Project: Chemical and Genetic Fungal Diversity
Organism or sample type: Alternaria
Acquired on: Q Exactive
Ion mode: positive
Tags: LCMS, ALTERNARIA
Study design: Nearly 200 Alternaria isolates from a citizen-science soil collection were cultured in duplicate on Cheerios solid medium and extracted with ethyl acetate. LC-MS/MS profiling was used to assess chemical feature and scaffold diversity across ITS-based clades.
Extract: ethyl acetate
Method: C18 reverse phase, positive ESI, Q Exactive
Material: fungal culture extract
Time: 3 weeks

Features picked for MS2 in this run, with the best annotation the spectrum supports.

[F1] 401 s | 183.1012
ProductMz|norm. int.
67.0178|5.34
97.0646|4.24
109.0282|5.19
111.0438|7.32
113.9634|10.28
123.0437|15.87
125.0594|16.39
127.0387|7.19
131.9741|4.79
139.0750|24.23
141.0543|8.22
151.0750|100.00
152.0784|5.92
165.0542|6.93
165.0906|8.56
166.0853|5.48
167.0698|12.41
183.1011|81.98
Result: The ion is C10H15O3+.
Peak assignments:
  67.0178 C4H3O+
  97.0646 C6H9O+
  109.0282 C6H5O2+
  111.0438 C6H7O2+
  123.0437 C7H7O2+
  125.0594 C7H9O2+
  127.0387 C6H7O3+
  139.0750 C8H11O2+
  141.0543 C7H9O3+
  151.0750 C9H11O2+
  165.0906 C10H13O2+
  167.0698 C9H11O3+
  183.1011 precursor

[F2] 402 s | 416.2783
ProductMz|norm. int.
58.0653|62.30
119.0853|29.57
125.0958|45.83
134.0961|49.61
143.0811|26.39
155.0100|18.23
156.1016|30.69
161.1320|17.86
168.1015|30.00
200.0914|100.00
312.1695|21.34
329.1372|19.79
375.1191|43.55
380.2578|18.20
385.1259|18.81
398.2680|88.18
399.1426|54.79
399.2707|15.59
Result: Ion C25H38NO4+, likely [M+H]+ of C25H37NO4; structure open.
Peak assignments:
  58.0653 C3H8N+
  119.0853 C9H11+
  125.0958 C8H13O+
  134.0961 C9H12N+
  156.1016 C8H14NO2+
  161.1320 C12H17+
  168.1015 C9H14NO2+
  200.0914 C9H14NO4+
  380.2578 C25H34NO2+
  398.2680 C25H36NO3+
Possible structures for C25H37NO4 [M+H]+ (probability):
  CC1CC(C)C2C(C=CC(C3(C)OC3C)C2C(=O)C2=C(O)C(C(C)C)N(C)C2=O)C1 (0.28)
  something else (0.72)

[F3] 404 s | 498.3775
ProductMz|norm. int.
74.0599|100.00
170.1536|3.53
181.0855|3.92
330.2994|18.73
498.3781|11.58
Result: Best ion formula, uncertain: C28H52NO6+.
Peak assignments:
  74.0599 C3H8NO+
  330.2994 C19H40NO3+
  498.3781 precursor

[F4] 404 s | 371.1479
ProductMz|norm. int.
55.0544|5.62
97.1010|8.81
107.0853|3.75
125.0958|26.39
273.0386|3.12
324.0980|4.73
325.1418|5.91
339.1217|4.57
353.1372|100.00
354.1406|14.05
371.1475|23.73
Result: The ion is C21H23O6+.
Peak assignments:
  55.0544 C4H7+
  97.1010 C7H13+
  125.0958 C8H13O+
  325.1418 C20H21O4+
  339.1217 C20H19O5+
  353.1372 C21H21O5+
  371.1475 precursor

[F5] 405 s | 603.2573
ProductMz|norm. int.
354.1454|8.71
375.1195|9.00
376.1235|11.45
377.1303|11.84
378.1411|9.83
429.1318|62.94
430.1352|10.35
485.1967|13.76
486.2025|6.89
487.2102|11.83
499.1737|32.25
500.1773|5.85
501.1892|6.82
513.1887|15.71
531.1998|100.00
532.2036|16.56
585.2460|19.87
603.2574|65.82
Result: No annotation.

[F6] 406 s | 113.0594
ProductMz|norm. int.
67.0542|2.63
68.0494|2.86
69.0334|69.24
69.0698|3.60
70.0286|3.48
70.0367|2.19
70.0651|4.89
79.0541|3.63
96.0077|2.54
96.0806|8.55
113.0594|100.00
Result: The ion is C6H9O2+. May be an in-source fragment.
Peak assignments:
  69.0334 C4H5O+
  69.0698 C5H9+
  113.0594 precursor

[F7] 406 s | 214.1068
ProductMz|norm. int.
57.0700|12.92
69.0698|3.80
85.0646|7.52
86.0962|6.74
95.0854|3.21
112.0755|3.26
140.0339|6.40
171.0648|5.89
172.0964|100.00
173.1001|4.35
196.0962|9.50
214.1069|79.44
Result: The ion is C10H16NO4+.
Peak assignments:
  57.0700 C4H9+
  85.0646 C5H9O+
  86.0962 C5H12N+
  140.0339 C6H6NO3+
  171.0648 C8H11O4+
  172.0964 C8H14NO3+
  196.0962 C10H14NO3+
  214.1069 precursor

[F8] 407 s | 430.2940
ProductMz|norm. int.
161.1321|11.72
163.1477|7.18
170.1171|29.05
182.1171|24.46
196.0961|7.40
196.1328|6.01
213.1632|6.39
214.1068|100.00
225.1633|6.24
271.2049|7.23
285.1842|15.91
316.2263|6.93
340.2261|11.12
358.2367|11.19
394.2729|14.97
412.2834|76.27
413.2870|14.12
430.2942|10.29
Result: C26H39NO4, [M+H]+, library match (level 2). SMILES CCC(C)c1c(O)c(C(=O)C2C3C(C)CC(C)CC3C=CC2C2(C)OC2C)c(O)n1C.
Peak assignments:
  161.1321 C12H17+
  163.1477 C12H19+
  170.1171 C9H16NO2+ (piece *c1c(O)c(C(C)CC)n(C)c1O)
  182.1171 C10H16NO2+
  196.0961 C10H14NO3+ (piece *C(=O)c1c(O)c(C(C)CC)n(C)c1O)
  196.1328 C11H18NO2+
  213.1632 C16H21+
  214.1068 C10H16NO4+
  225.1633 C17H21+
  285.1842 C19H25O2+
  316.2263 C20H30NO2+
  340.2261 C22H30NO2+
  358.2367 C22H32NO3+ (piece *C1C=CC2CC(C)CC(C)C2C1C(=O)c1c(O)c(C(C)CC)n(C)c1O)
  394.2729 C26H36NO2+
  412.2834 C26H38NO3+
  430.2942 precursor

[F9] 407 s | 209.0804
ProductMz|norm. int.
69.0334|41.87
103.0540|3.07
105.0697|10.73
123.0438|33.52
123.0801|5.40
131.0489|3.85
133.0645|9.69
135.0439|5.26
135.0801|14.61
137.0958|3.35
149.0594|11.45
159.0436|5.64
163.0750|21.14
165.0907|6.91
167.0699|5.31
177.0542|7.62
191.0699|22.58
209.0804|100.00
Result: The ion is C11H13O4+.
Peak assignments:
  69.0334 C4H5O+
  103.0540 C8H7+
  105.0697 C8H9+
  123.0438 C7H7O2+
  123.0801 C8H11O+
  131.0489 C9H7O+
  133.0645 C9H9O+
  135.0439 C8H7O2+
  135.0801 C9H11O+
  137.0958 C9H13O+
  149.0594 C9H9O2+
  159.0436 C10H7O2+
  163.0750 C10H11O2+
  165.0907 C10H13O2+
  167.0699 C9H11O3+
  177.0542 C10H9O3+
  191.0699 C11H11O3+
  209.0804 precursor

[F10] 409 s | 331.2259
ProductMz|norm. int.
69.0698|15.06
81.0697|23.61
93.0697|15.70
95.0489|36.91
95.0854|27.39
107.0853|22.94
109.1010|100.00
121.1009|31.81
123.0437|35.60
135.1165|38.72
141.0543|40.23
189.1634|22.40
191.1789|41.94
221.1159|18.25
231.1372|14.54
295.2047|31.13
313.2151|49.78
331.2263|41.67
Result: The ion is C21H31O3+.
Peak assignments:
  69.0698 C5H9+
  81.0697 C6H9+
  93.0697 C7H9+
  95.0489 C6H7O+
  95.0854 C7H11+
  107.0853 C8H11+
  109.1010 C8H13+
  121.1009 C9H13+
  123.0437 C7H7O2+
  135.1165 C10H15+
  141.0543 C7H9O3+
  189.1634 C14H21+
  191.1789 C14H23+
  221.1159 C13H17O3+
  231.1372 C15H19O2+
  295.2047 C21H27O+
  313.2151 C21H29O2+
  331.2263 precursor

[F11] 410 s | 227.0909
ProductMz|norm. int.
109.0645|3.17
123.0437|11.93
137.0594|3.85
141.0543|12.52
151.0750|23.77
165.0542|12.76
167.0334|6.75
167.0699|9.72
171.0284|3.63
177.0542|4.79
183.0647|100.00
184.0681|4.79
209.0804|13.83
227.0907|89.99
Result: Ion C11H15O5+, likely [M+H]+ of C11H14O5; structure open.
Peak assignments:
  123.0437 C7H7O2+
  141.0543 C7H9O3+
  151.0750 C9H11O2+
  165.0542 C9H9O3+
  167.0334 C8H7O4+
  167.0699 C9H11O3+
  177.0542 C10H9O3+
  183.0647 C9H11O4+
  209.0804 C11H13O4+
  227.0907 precursor
Possible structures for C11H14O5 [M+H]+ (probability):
  pyrenocine B, COc1cc(=O)oc(C)c1C(=O)CC(C)O (0.21)
  Isochlamydosporol, COc1cc(=O)oc2c1C(O)OC(C)C2C (0.09)
  something else (0.70)

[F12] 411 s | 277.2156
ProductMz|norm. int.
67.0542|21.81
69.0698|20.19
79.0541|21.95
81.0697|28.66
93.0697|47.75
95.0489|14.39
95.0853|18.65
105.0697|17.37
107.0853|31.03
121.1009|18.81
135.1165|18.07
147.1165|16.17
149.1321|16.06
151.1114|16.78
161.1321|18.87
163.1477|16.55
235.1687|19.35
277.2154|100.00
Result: The ion is C18H29O2+.
Peak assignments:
  67.0542 C5H7+
  69.0698 C5H9+
  79.0541 C6H7+
  81.0697 C6H9+
  93.0697 C7H9+
  95.0489 C6H7O+
  95.0853 C7H11+
  105.0697 C8H9+
  107.0853 C8H11+
  121.1009 C9H13+
  135.1165 C10H15+
  147.1165 C11H15+
  149.1321 C11H17+
  151.1114 C10H15O+
  161.1321 C12H17+
  163.1477 C12H19+
  235.1687 C15H23O2+
  277.2154 precursor

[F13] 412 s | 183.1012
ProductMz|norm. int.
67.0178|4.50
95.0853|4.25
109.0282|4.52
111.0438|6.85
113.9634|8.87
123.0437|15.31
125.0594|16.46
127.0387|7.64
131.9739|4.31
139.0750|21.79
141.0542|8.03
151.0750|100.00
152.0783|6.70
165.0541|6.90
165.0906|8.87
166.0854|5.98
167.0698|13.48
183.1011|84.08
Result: The ion is C10H15O3+.
Peak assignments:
  67.0178 C4H3O+
  95.0853 C7H11+
  109.0282 C6H5O2+
  111.0438 C6H7O2+
  123.0437 C7H7O2+
  125.0594 C7H9O2+
  127.0387 C6H7O3+
  139.0750 C8H11O2+
  141.0542 C7H9O3+
  151.0750 C9H11O2+
  165.0906 C10H13O2+
  167.0698 C9H11O3+
  183.1011 precursor

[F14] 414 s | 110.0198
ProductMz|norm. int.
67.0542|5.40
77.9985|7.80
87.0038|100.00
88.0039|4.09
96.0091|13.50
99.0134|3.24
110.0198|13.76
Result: No annotation.

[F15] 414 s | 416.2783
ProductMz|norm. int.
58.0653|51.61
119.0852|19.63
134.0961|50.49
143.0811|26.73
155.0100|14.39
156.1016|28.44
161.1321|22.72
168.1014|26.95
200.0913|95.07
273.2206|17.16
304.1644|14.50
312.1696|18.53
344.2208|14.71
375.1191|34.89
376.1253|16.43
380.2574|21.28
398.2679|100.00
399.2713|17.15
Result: Ion C25H38NO4+, likely [M+H]+ of C25H37NO4; structure open.
Peak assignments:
  58.0653 C3H8N+
  119.0852 C9H11+
  134.0961 C9H12N+
  156.1016 C8H14NO2+
  161.1321 C12H17+
  168.1014 C9H14NO2+
  200.0913 C9H14NO4+
  273.2206 C19H29O+
  344.2208 C21H30NO3+
  380.2574 C25H34NO2+
  398.2679 C25H36NO3+
Possible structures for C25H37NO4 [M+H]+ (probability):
  CC1CC(C)C2C(C=CC(C3(C)OC3C)C2C(=O)C2=C(O)C(C(C)C)N(C)C2=O)C1 (0.27)
  something else (0.73)

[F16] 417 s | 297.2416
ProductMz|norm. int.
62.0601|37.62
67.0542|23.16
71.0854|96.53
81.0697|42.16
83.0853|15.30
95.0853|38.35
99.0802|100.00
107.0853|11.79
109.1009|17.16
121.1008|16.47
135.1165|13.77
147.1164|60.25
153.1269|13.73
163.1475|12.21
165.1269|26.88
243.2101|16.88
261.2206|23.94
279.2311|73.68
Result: The ion is C18H33O3+.
Peak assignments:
  67.0542 C5H7+
  71.0854 C5H11+
  81.0697 C6H9+
  83.0853 C6H11+
  95.0853 C7H11+
  99.0802 C6H11O+
  107.0853 C8H11+
  109.1009 C8H13+
  121.1008 C9H13+
  135.1165 C10H15+
  147.1164 C11H15+
  153.1269 C10H17O+
  163.1475 C12H19+
  165.1269 C11H17O+
  243.2101 C18H27+
  261.2206 C18H29O+
  279.2311 C18H31O2+

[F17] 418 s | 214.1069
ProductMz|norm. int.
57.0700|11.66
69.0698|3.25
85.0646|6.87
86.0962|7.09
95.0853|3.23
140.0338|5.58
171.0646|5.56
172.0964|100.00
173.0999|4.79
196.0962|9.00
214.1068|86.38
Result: The ion is C10H16NO4+.
Peak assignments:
  57.0700 C4H9+
  85.0646 C5H9O+
  86.0962 C5H12N+
  140.0338 C6H6NO3+
  171.0646 C8H11O4+
  172.0964 C8H14NO3+
  196.0962 C10H14NO3+
  214.1068 precursor

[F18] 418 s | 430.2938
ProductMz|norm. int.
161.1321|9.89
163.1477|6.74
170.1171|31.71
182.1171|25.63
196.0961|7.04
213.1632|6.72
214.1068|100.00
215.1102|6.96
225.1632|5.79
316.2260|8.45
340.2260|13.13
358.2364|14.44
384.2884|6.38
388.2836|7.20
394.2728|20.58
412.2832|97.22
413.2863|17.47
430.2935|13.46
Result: [M+H]+ of C26H39NO4; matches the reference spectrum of CCC(C)c1c(O)c(C(=O)C2C3C(C)CC(C)CC3C=CC2C2(C)OC2C)c(O)n1C.
Peak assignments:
  161.1321 C12H17+
  163.1477 C12H19+
  170.1171 C9H16NO2+ (piece *c1c(O)c(C(C)CC)n(C)c1O)
  182.1171 C10H16NO2+
  196.0961 C10H14NO3+ (piece *C(=O)c1c(O)c(C(C)CC)n(C)c1O)
  213.1632 C16H21+
  214.1068 C10H16NO4+
  225.1632 C17H21+
  316.2260 C20H30NO2+
  340.2260 C22H30NO2+
  358.2364 C22H32NO3+ (piece *C1C=CC2CC(C)CC(C)C2C1C(=O)c1c(O)c(C(C)CC)n(C)c1O)
  384.2884 C25H38NO2+
  388.2836 C24H38NO3+
  394.2728 C26H36NO2+
  412.2832 C26H38NO3+
  430.2935 precursor

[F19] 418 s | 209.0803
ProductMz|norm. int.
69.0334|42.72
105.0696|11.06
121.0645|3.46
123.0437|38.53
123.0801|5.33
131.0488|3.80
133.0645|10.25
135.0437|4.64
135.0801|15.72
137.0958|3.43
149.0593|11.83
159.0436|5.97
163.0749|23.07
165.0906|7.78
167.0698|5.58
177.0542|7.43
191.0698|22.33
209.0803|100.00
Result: The ion is C11H13O4+.
Peak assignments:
  69.0334 C4H5O+
  105.0696 C8H9+
  121.0645 C8H9O+
  123.0437 C7H7O2+
  123.0801 C8H11O+
  131.0488 C9H7O+
  133.0645 C9H9O+
  135.0437 C8H7O2+
  135.0801 C9H11O+
  137.0958 C9H13O+
  149.0593 C9H9O2+
  159.0436 C10H7O2+
  163.0749 C10H11O2+
  165.0906 C10H13O2+
  167.0698 C9H11O3+
  177.0542 C10H9O3+
  191.0698 C11H11O3+
  209.0803 precursor

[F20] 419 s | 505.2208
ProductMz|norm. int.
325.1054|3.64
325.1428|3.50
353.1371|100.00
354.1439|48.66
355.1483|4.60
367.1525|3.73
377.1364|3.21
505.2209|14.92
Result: Best ion formula, uncertain: C30H33O7+.
Peak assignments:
  353.1371 C21H21O5+
  354.1439 C21H22O5+•
  505.2209 precursor
